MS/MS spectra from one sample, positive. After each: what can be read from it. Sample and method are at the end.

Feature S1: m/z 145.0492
71.049 305 = C4H7O+ (C2H2O3 lost); 81.033 90 = C5H5O+ (CH2O2 + H2O lost); 84.960 74; 85.028 77 = C4H5O2+ (C2H4O2 lost)
99.044 999 = C5H7O2+ (CH2O2 lost); 116.966 220; 121.966 206; 122.019 82
127.039 304 = C6H7O3+ (H2O lost); 145.049 249 = C6H9O4+ (precursor)
Best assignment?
Ion formula C6H9O4+; adduct and structure open. (p = 1.00). Retention 0.1 min.

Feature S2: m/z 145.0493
71.049 290 = C4H7O+ (C2H2O3 lost); 81.034 90 = C5H5O+ (CH2O2 + H2O lost); 84.960 56; 85.028 76 = C4H5O2+ (C2H4O2 lost)
99.044 999 = C5H7O2+ (CH2O2 lost); 116.966 276; 121.966 228; 122.019 99
127.039 298 = C6H7O3+ (H2O lost); 145.049 236 = C6H9O4+ (precursor)
Which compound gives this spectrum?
Ion formula C6H9O4+; adduct and structure open. (p = 1.00). Retention 0.7 min.

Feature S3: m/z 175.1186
60.056 480; 70.065 460 = C4H8N+; 72.081 34 = C4H10N+; 112.087 40 = C5H10N3+ (CH5NO2 lost)
116.070 479 = C5H10NO2+ from *CCCC(N)C(=O)O; 130.086 36; 130.097 178 = C5H12N3O+ (CH3NO lost); 157.108 42 = C6H13N4O+ (H2O lost)
158.092 193 = C6H12N3O2+ (NH3 lost); 175.119 999 = C6H15N4O2+ (precursor)
Identity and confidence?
[M+H]+, C6H14N4O2, N=C(N)NCCCC(N)C(=O)O, Arginine [level 2]. Retention 1.5 min.

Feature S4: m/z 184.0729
58.066 6; 60.081 64 = C3H10N+ protonated trimethylamine; 71.073 6; 86.096 267 = C5H12N+ (H3PO4 lost)
98.984 9 = H4O4P+ (C5H11N lost); 104.107 7 = C5H14NO+ choline; 125.000 150 = C2H6O4P+ (C3H9N lost); 184.073 999 = C5H15NO4P+ (precursor)
Which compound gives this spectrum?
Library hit: Phosphocholine; C5H15NO4P; [M]+; C[N+](C)(C)CCOP(=O)(O)O. (Organic nitrogen compounds / Organonitrogen compounds). Retention 1.5 min.

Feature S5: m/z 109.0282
53.039 261 = C4H5+ (C2O2 lost); 55.018 193 = C3H3O+ (C3H2O lost); 81.033 923 = C5H5O+ (CO lost); 109.028 999 = C6H5O2+ (precursor)
Annotation?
Ion formula C6H5O2+; adduct and structure open. (p = 1.00). Retention 1.6 min.

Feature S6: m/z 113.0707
57.034 41 = C3H5O+ (C2H4N2 lost); 67.018 52 = C4H3O+ (CH6N2 lost); 69.033 33; 70.029 60 = C3H4NO+ (C2H5N lost)
70.065 999 = C4H8N+ (HNCO lost); 86.060 59 = C4H8NO+ (HCN lost); 95.013 52; 95.024 58
96.008 35; 113.071 198 = C5H9N2O+ (precursor)
What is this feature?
Ion formula C5H9N2O+; adduct and structure open. Possibly formed in the source. (p = 1.00). Retention 1.7 min.

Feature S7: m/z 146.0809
70.037 103; 82.065 134 = C5H8N+ (CH2O2 + H2O lost); 85.028 115 = C4H5O2+ (C2H7NO lost); 86.032 205
88.039 83 = C3H6NO2+ (C3H6O lost); 98.032 79; 100.047 77; 100.076 999 = C5H10NO+ (CH2O2 lost)
128.070 70 = C6H10NO2+ (H2O lost); 146.081 893 = C6H12NO3+ (precursor)
Identity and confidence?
C6H12NO3+; most likely C6H11NO3 as [M+H]+. No structure assigned. Likely class: Carboxylic acids and derivatives. (p = 0.97). Retention 1.7 min.

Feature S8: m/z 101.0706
55.054 241; 56.050 107 = C3H6N+ (CH3NO lost); 57.034 62 = C3H5O+ (CH4N2 lost); 59.049 79 = C3H7O+ (CH2N2 lost)
73.028 67; 73.065 333; 83.060 871 = C4H7N2+ (H2O lost); 83.085 315
84.044 175 = C4H6NO+ (NH3 lost); 101.071 999 = C4H9N2O+ (precursor)
What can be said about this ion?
Ion formula C4H9N2O+; adduct and structure open. (p = 1.00). Retention 1.8 min.

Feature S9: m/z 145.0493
69.034 118 = C4H5O+ (C2H4O3 lost); 71.013 92 = C3H3O2+ (C3H6O2 lost); 71.049 313 = C4H7O+ (C2H2O3 lost); 81.033 103 = C5H5O+ (CH2O2 + H2O lost)
83.013 410; 85.028 165 = C4H5O2+ (C2H4O2 lost); 99.044 999 = C5H7O2+ (CH2O2 lost); 101.023 144 = C4H5O3+ (C2H4O lost)
127.039 345 = C6H7O3+ (H2O lost); 145.049 452 = C6H9O4+ (precursor)
Annotation?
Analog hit: Monomethyl glutaric acid | COC(=O)CCCC(=O)O | [M+H-H2O]+ | delta +15.9949 | +O. Ion formula C6H9O4+. The link is tentative. Retention 1.8 min.

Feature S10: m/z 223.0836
60.081 41 = C3H10N+; 71.073 8; 86.096 282 = C5H12N+; 104.107 8
137.000 6; 137.995 6; 164.010 118 = C4H7NO4P+ (C3H9N lost); 184.073 25 = C5H15NO4P+ (C2HN lost)
223.084 999 = C7H16N2O4P+ (precursor)
Best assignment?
C7H16N2O4P+; most likely C7H16N2O4P as [M]+. No structure assigned. (p = 0.95). Retention 1.9 min.
Ranked candidates for C7H16N2O4P [M]+: 0.23 C[N+](C)(C)CCOP(=O)(O)OCC#N (in silico); 0.77 not listed

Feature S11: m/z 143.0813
69.033 25; 96.068 22; 97.028 27; 97.076 390 = C5H9N2+ (CH2O2 lost)
125.023 21; 125.071 844 = C6H9N2O+ (H2O lost); 143.081 999 = C6H11N2O2+ (precursor)
Annotation?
Ion formula C6H11N2O2+; adduct and structure open. (p = 1.00). Retention 1.9 min.

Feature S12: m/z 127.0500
53.039 23; 71.049 28; 81.045 999 = C4H5N2+ (CH2O2 lost); 83.049 21
83.060 35; 99.044 32; 99.055 41 = C4H7N2O+ (CO lost); 109.028 47
109.039 20; 127.050 667 = C5H7N2O2+ (precursor)
What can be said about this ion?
C5H7N2O2+; most likely C5H6N2O2 as [M+H]+. No structure assigned. (p = 1.00). Retention 1.9 min.
Ranked candidates for C5H6N2O2 [M+H]+: 0.38 4-imidazoleacetic acid, O=C(O)Cc1cnc[nH]1; 0.07 4,5-dihydropyrimidine-4-carboxylic acid, O=C(O)C1CC=NC=N1; 0.55 not listed

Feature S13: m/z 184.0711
57.034 20; 86.096 70; 95.060 30; 110.071 805 = C5H8N3+ (C2H2O3 lost)
125.000 38; 138.066 41 = C6H8N3O+ (CH2O2 lost); 156.077 999 = C6H10N3O2+ (CO lost); 166.061 61 = C7H8N3O2+ (H2O lost)
184.072 523 = C7H10N3O3+ (precursor)
Identity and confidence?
Ion formula C7H10N3O3+; adduct and structure open. (p = 1.00). Retention 1.9 min.

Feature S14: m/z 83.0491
53.039 29 = C4H5+ (CH2O lost); 55.018 22 = C3H3O+ (C2H4 lost); 55.054 472 = C4H7+ (CO lost); 56.050 99
83.049 999 = C5H7O+ (precursor)
What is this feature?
Ion formula C5H7O+; adduct and structure open. Possibly formed in the source. (p = 1.00). Retention 1.9 min.

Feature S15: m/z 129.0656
55.055 21; 55.935 41; 57.034 251 = C3H5O+ (C2H4N2O lost); 69.034 751 = C4H5O+ (CH4N2O lost)
71.049 25; 81.033 28; 83.060 999 = C4H7N2+ (CH2O2 lost); 84.081 31
99.044 87; 129.066 422 = C5H9N2O2+ (precursor)
Annotation?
C5H9N2O2+; most likely C5H8N2O2 as [M+H]+. No structure assigned. (p = 0.73). Retention 1.9 min.

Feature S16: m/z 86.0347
56.050 46; 56.965 51; 58.037 40; 58.065 91
68.049 75; 69.008 999 = C2HN2O+ (NH3 lost); 69.033 63; 69.070 70
71.073 71; 86.035 675 = C2H4N3O+ (precursor)
Identity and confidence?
C2H4N3O+; most likely C2H3N3O as [M+H]+. No structure assigned. (p = 0.95). Retention 2.0 min.
Ranked candidates for C2H3N3O [M+H]+: 0.17 N=c1cn[nH]o1; 0.03 cyanourea, N#CNC(N)=O; 0.80 not listed

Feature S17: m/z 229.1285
70.065 387 = C4H8N+; 93.003 26; 97.054 28; 114.066 434 = C4H8N3O+
116.070 472 = C5H10NO2+; 144.961 93; 166.097 272 = C8H12N3O+ (CH5NO2 lost); 184.108 56 = C8H14N3O2+ (CH3NO lost)
212.103 79 = C9H14N3O3+ (NH3 lost); 229.129 999 = C9H17N4O3+ (precursor)
Identity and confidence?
Putatively N(delta)-(5-Methyl-4-oxo-2-imidazolin-2-yl)ornithine (C9H16N4O3, [M+H]+): OC(=O)C(N)CCCNC1=NC(C)C(=O)N1 Could also be Cc1[nH]c(NCCCC(N)C(=O)O)nc1O. Retention 2.0 min.

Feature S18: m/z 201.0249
87.019 156 = C2H3N2O2+; 114.029 55 = C3H4N3O2+ (C2HNO3 lost); 115.014 843 = C3H3N2O3+ (C2H2N2O2 lost); 130.025 999 = C3H4N3O3+ (C2HNO2 lost)
133.024 95 = C3H5N2O4+ (C2N2O lost); 157.035 76 = C4H5N4O3+ (CO2 lost); 201.025 237 = C5H5N4O5+ (precursor)
Best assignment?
C5H5N4O5+; most likely C5H4N4O5 as [M+H]+. No structure assigned. (p = 0.87). Retention 2.2 min.

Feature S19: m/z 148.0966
67.054 85 = C5H7+ (CH7NO3 lost); 74.024 147 = C2H4NO2+ (C4H10O lost); 84.044 196 = C4H6NO+ (C2H8O2 lost); 84.081 412 = C5H10N+ (CH2O2 + H2O lost)
85.065 999 = C5H9O+ (CH5NO2 lost); 102.055 81 = C4H8NO2+ (C2H6O lost); 102.091 650 = C5H12NO+ (CH2O2 lost); 130.028 130
130.086 124 = C6H12NO2+ (H2O lost); 148.096 619 = C6H14NO3+ (precursor)
Identity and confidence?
Ion formula C6H14NO3+; adduct and structure open. Likely class: Carboxylic acids and derivatives. (p = 1.00). Retention 2.3 min.

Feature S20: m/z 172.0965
72.044 43 = C3H6NO+; 83.936 28; 89.071 40; 90.074 34
126.091 999 = C7H12NO+ (CH2O2 lost); 127.970 31; 172.096 413 = C8H14NO3+ (precursor)
What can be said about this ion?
C8H14NO3+; most likely C8H13NO3 as [M+H]+. No structure assigned. (p = 0.93). Retention 2.4 min.

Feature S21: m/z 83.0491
53.039 28; 55.018 166 = C3H3O+ (C2H4 lost); 55.054 925 = C4H7+ (CO lost); 56.050 41
83.049 999 = C5H7O+ (precursor)
Annotation?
Ion formula C5H7O+; adduct and structure open. (p = 1.00). Retention 2.4 min.

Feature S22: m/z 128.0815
56.050 132 = C3H6N+ (C2H4N2O lost); 82.029 410 = C4H4NO+ (CH6N2 lost); 82.065 435; 84.044 86 = C4H6NO+ (CH4N2 lost)
85.076 999 = C4H9N2+ (HNCO lost); 100.024 87; 100.039 140; 100.076 183
105.003 87; 128.082 401 = C5H10N3O+ (precursor)
What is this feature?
Ion formula C5H10N3O+; adduct and structure open. (p = 0.99). Retention 2.4 min.

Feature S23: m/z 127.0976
53.039 166; 55.018 124; 71.049 162; 81.033 296
85.076 999 = C4H9N2+ (CH2N2 lost); 99.044 251; 109.028 279; 110.024 86
110.071 487 = C5H8N3+ (NH3 lost); 127.098 806 = C5H11N4+ (precursor)
Identity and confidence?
C5H11N4+; most likely C5H10N4 as [M+H]+. No structure assigned. (p = 0.91). Retention 2.5 min.
Ranked candidates for C5H10N4 [M+H]+: 0.32 2-(3-cyanopropyl)guanidine, N#CCCCN=C(N)N; 0.06 N=C(N)N1CCCC1=N (in silico); 0.04 5-methyl-4,5-dihydropyrimidine-2,6-diamine, CC1CN=C(N)N=C1N; 0.58 not listed

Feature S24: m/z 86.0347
56.050 36; 56.965 82; 58.037 30; 58.065 74
68.049 125; 69.008 999 = C2HN2O+ (NH3 lost); 69.033 78; 69.070 54
71.073 54; 86.035 893 = C2H4N3O+ (precursor)
Which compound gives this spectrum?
C2H4N3O+; most likely C2H3N3O as [M+H]+. No structure assigned. (p = 0.95). Retention 2.5 min.
Ranked candidates for C2H3N3O [M+H]+: 0.17 N=c1cn[nH]o1; 0.03 cyanourea, N#CNC(N)=O; 0.80 not listed

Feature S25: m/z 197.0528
81.991 14 = C3NO2+; 123.053 48 = C4H8N2NaO+ (C2H2O3 lost); 151.047 119 = C5H8N2NaO2+ (CH2O2 lost); 152.031 108 = C5H7NNaO3+ (CH3NO lost)
169.059 105 = C5H10N2NaO3+ (CO lost); 180.026 219 = C6H7NNaO4+ (NH3 lost); 197.053 999 = C6H10N2NaO4+ (precursor)
What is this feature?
C6H10N2NaO4+; most likely C6H10N2O4 as [M+Na]+. No structure assigned. (p = 0.99). Retention 2.5 min.
Ranked candidates for C6H10N2O4 [M+Na]+: 0.20 5-amino-2-formamido-5-oxopentanoic acid, NC(=O)CCC(NC=O)C(=O)O (in silico); 0.04 4,4-diformamidobutanoic acid, O=CNC(CCC(=O)O)NC=O; 0.76 not listed

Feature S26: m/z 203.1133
60.056 49; 70.065 49 = C4H8N+; 115.086 36 = C5H11N2O+ (C2H4N2O2 lost); 116.070 57 = C5H10NO2+ (C2H5N3O lost)
143.081 33 = C6H11N2O2+ (CH4N2O lost); 144.065 230 = C6H10NO3+ (CH5N3 lost); 158.092 109 = C6H12N3O2+ (CH3NO lost); 175.119 287 = C6H15N4O2+ (CO lost)
186.087 99 = C7H12N3O3+ (NH3 lost); 203.113 999 = C7H15N4O3+ (precursor)
What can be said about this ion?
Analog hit: C4:0 N-Acyl Arginine | CCCC(=O)NC(CCCN=C(N)N)C(=O)O | [M+H]+ | delta -42.0470 | -C3H6. Ion C7H15N4O3+, neutral C7H14N4O3. Retention 2.5 min.

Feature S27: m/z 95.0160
51.995 143; 53.039 7; 55.055 9; 60.032 6
62.990 293 = CH3OS+ (CH4O lost); 63.998 14; 67.054 40; 77.974 15
79.992 18; 95.016 999 = C2H7O2S+ (precursor)
What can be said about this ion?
Ion formula C2H7O2S+; adduct and structure open. (p = 0.98). Retention 2.5 min.

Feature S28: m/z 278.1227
80.960 32; 116.071 79 = C5H10NO2+; 119.093 34; 128.070 118 = C6H10NO2+
214.107 47 = C10H16NO4+ (CH2O2 + H2O lost); 232.116 55; 242.101 228 = C11H16NO5+ (2 H2O lost); 260.112 999 = C11H18NO6+ (H2O lost)
271.861 49; 278.123 127 = C11H20NO7+ (precursor)
Best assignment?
C11H20NO7+; most likely C11H19NO7 as [M+H]+. No structure assigned. (p = 0.99). Retention 2.6 min.
Ranked candidates for C11H19NO7 [M+H]+: 0.27 N-(1-Deoxy-1-fructosyl)proline, O=C(O)C1CCCN1CC1(O)OC(CO)C(O)C1O; 0.16 O=C(O)C1CCCN1CC1(O)OCC(O)C(O)C1O; 0.04 O=C(OCC1OC(O)C(O)C(O)C1O)C1CCCN1; 0.04 O=CC(O)C(O)C(O)C(O)CN1CCCC1C(=O)O (in silico); 0.49 not listed

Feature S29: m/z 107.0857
65.039 94 = C5H5+ (C3H6 lost); 67.888 39; 79.054 384 = C6H7+ (C2H4 lost); 88.952 81
88.990 60; 91.054 811 = C7H7+ (CH4 lost); 95.049 45; 97.008 120
105.070 382; 107.085 999 = C8H11+ (precursor)
Best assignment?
Ion formula C8H11+; adduct and structure open. (p = 1.00). Retention 2.6 min.
Ranked candidates for C8H12O [M+H-H2O]+: 0.07 2,5-dimethylcyclohexa-2,4-dien-1-ol, CC1=CC=C(C)C(O)C1; 0.06 1,5-dimethylcyclohexa-2,4-dien-1-ol, CC1=CC=CC(C)(O)C1; 0.05 1,4-dimethylcyclohexa-2,4-dien-1-ol, CC1=CCC(C)(O)C=C1; 0.82 not listed

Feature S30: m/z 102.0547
56.050 127 = C3H6N+ (CH2O2 lost); 57.034 144 = C3H5O+ (CH3NO lost); 57.070 23; 67.054 27
84.044 124 = C4H6NO+ (H2O lost); 85.028 999 = C4H5O2+ (NH3 lost); 85.065 103; 87.068 55
102.055 187 = C4H8NO2+ (precursor)
Annotation?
Ion formula C4H8NO2+; adduct and structure open. (p = 1.00). Retention 2.7 min.

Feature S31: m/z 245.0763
125.034 612 = C5H5N2O2+; 139.050 44 = C6H7N2O2+; 155.045 519 = C6H7N2O3+ (C3H6O3 lost); 163.050 79 = C8H7N2O2+ (CH6O4 lost)
166.050 72 = C8H8NO3+ (CH5NO3 lost); 167.045 198 = C7H7N2O3+ (C2H6O3 lost); 179.045 302 = C8H7N2O3+ (CH6O3 lost); 191.045 725 = C9H7N2O3+ (3 H2O lost)
209.055 999 = C9H9N2O4+ (2 H2O lost); 245.077 130 = C9H13N2O6+ (precursor)
What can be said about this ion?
Putatively Pseudouridine (C9H12N2O6, [M+H]+): C1(c2cnc(O)nc2O)OC(CO)C(O)C1O. Retention 2.7 min.

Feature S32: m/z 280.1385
72.081 411 = C4H10N+; 118.086 219 = C5H12NO2+; 127.039 40 = C6H7O3+; 130.086 76
198.112 46 = C10H16NO3+ (CH6O4 lost); 216.123 309 = C10H18NO4+ (CH2O2 + H2O lost); 234.133 99 = C10H20NO5+ (CH2O2 lost); 244.117 387 = C11H18NO5+ (2 H2O lost)
262.128 999 = C11H20NO6+ (H2O lost); 280.139 42 = C11H22NO7+ (precursor)
Identity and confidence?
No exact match. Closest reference: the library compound, CC(C)CC(NC(C=O)C(O)C(O)C(O)CO)C(=O)O ([M+H]+ 294.1547), shifted by -14.0157 (-CH2). Formula C11H21NO7, [M+H]+. The scaffold is a hypothesis. Retention 2.7 min.

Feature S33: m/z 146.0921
60.056 112; 86.060 265 = C4H8NO+ (CH4N2O lost); 87.044 408 = C4H7O2+ from *CCCC(=O)O; 100.039 22
101.060 11; 104.070 284 = C4H10NO2+ (CH2N2 lost); 111.055 48 = C5H7N2O+ (H2O + NH3 lost); 128.082 99 = C5H10N3O+ (H2O lost)
129.066 35 = C5H9N2O2+ (NH3 lost); 146.092 999 = C5H12N3O2+ (precursor)
What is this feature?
[M+H]+ of 4-guanidinobutanoic acid (C5H11N3O2); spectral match. NC(N)=NCCCC(=O)O. Belongs to Organic acids and derivatives / Carboxylic acids and derivatives. Retention 2.7 min.

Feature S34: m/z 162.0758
56.050 104 = C3H6N+; 60.081 59; 84.044 999 = C4H6NO+ (C2H6O3 lost); 100.075 84
111.055 78; 116.070 912 = C5H10NO2+ (CH2O2 lost); 119.037 67; 130.050 479 = C5H8NO3+ (CH4O lost)
145.049 142 = C6H9O4+ (NH3 lost); 162.076 477 = C6H12NO4+ (precursor)
Annotation?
Putatively Glutamic acid gamma methyl ester (C6H11NO4, [M+H]+): COC(=O)CCC(N)C(=O)O. Retention 2.7 min.

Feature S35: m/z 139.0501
68.997 64; 83.060 15; 93.045 61 = C5H5N2+ (CH2O2 lost); 95.060 91 = C5H7N2+ (CO2 lost)
97.039 12 = C4H5N2O+ (C2H2O lost); 111.007 45; 111.055 25; 121.039 464 = C6H5N2O+ (H2O lost)
124.063 71; 139.050 999 = C6H7N2O2+ (precursor)
Annotation?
[M+H]+ of C6H6N2O2. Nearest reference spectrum Urocanic acid, O=C(O)C=Cc1c[nH]cn1; the fit is partial, so an isomer is as likely. (Organoheterocyclic compounds / Azoles). Retention 2.7 min.

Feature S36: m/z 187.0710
70.065 61 = C4H8N+; 88.021 66; 99.055 411 = C4H7N2O+ (C3H4O3 lost); 114.055 100 = C5H8NO2+ (C2H3NO2 lost)
127.050 363 = C5H7N2O2+ (C2H4O2 lost); 128.951 167; 146.961 135; 169.061 999 = C7H9N2O3+ (H2O lost)
169.106 73; 187.072 62 = C7H11N2O4+ (precursor)
Annotation?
C7H11N2O4+; most likely C7H10N2O4 as [M+H]+. No structure assigned. (p = 0.75). Retention 2.7 min.
Ranked candidates for C7H10N2O4 [M+H]+: 0.18 aspartyl-alanyl-diketopiperazine, CC1NC(=O)C(CC(=O)O)NC1=O; 0.82 not listed

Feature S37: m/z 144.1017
60.045 217 = C2H6NO+ (C5H8O lost); 70.065 26 = C4H8N+ (C3H6O2 lost); 74.060 72 = C3H8NO+ (C4H6O lost); 84.044 25 = C4H6NO+ (C3H8O lost)
84.081 30 = C5H10N+ (C2H4O2 lost); 85.028 120 = C4H5O2+ (C3H9N lost); 98.060 47 = C5H8NO+ (C2H6O lost); 98.096 585 = C6H12N+ (CH2O2 lost)
126.055 32; 144.102 999 = C7H14NO2+ (precursor)
Which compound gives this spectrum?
Ion formula C7H14NO2+; adduct and structure open. (p = 1.00). Retention 2.7 min.

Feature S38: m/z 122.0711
62.929 106; 79.054 75; 80.930 24; 94.065 26
95.060 999 = C5H7N2+ (HCN lost); 97.008 159; 99.003 27; 105.033 132
122.071 923 = C6H8N3+ (precursor)
What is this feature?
Ion formula C6H8N3+; adduct and structure open. (p = 1.00). Retention 2.8 min.

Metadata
Organism: Homo sapiens
This injection: material: plasma; method: LC-MS/MS positive, data-dependent MS2 setting IE2
Study: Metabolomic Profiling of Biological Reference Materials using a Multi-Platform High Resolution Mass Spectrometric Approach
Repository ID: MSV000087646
